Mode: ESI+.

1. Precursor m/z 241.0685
181.0473 : 100% = C7H10NaO4+ (loss of C2H4O2), 241.0686 : 59% = C9H14NaO6+ (precursor), 159.0657 : 34% = C7H11O4+ (loss of C2H3NaO2), 57.0338 : 4%, 162.1064 : 3%, 84.9602 : 3%, 134.1734 : 2%, 50.0454 : 2%
Annotation: [M+Na]+ of C9H14O6: triacetin, CC(=O)OCC(COC(C)=O)OC(C)=O, or an isomer much like it. Class: Glycerolipids. RT = 2 s.
Ranked candidates for C9H14O6 [M+Na]+: triacetin, CC(=O)OCC(COC(C)=O)OC(C)=O (47%); other (53%)

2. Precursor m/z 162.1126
162.1125 : 100% = C7H16NO3+ (precursor), 103.0389 : 36% = C4H7O3+ (loss of C3H9N), 60.0812 : 26% = C3H10N+, 85.0285 : 11% = C4H5O2+ (loss of C3H11NO), 102.0913 : 9% = C5H12NO+ (loss of C2H4O2), 84.0445 : 7% = C4H6NO+ (loss of C3H10O2), 156.9748 : 5%, 116.0706 : 4% = C5H10NO2+ (loss of C2H6O), 130.0499 : 2%, 57.0339 : 1%, 104.0422 : 1%, 56.0500 : 1%, 145.0496 : 1%, 133.0344 : 1%
Annotation: Composition C7H16NO3+; not identified further. RT = 15 s

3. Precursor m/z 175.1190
70.0654 : 100% = C4H8N+, 60.0561 : 65%, 175.1190 : 60% = C6H15N4O2+ (precursor), 116.0706 : 60% = C5H10NO2+ from *CCCC(N)C(=O)O, 130.0975 : 24% = C5H12N3O+ (loss of CH3NO), 158.0925 : 19% = C6H12N3O2+ (loss of NH3), 112.0869 : 8% = C5H10N3+ (loss of CH5NO2), 72.0810 : 6% = C4H10N+, 157.1085 : 4% = C6H13N4O+ (loss of H2O), 71.0687 : 2%, 115.0866 : 2% = C5H11N2O+ (loss of CH4N2O), 117.0740 : 2%, 114.1026 : 2% = C5H12N3+ (loss of CH3NO2), 132.0209 : 2%
Annotation: [M+H]+, C6H14N4O2, N=C(N)NCCCC(N)C(=O)O, Arginine [level 2]. Class: Organic acids and derivatives > Carboxylic acids and derivatives. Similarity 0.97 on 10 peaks. RT = 13 s

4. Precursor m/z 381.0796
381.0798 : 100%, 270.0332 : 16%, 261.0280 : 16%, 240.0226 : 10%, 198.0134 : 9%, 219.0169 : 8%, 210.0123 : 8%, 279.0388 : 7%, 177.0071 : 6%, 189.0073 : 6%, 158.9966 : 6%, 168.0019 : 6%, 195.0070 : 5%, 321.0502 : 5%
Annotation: Not annotated. RT = 14 s

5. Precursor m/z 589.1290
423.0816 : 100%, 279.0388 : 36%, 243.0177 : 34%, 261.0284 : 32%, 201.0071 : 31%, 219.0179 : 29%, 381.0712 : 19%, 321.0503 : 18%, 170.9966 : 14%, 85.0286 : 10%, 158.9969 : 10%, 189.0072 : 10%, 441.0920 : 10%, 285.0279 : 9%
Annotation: Unassigned. RT = 14 s

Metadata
Sample origin: Mus musculus
MS platform: Q Exactive
Preparation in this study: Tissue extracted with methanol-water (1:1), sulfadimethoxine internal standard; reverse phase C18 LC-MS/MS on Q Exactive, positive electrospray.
Sample: material: stomach; extract: methanol-water (1:1); method: reverse phase C18, positive ESI, Q Exactive
Study: ABX 3D Mouse Plates 1-16
Tags: 3DMouse
MassIVE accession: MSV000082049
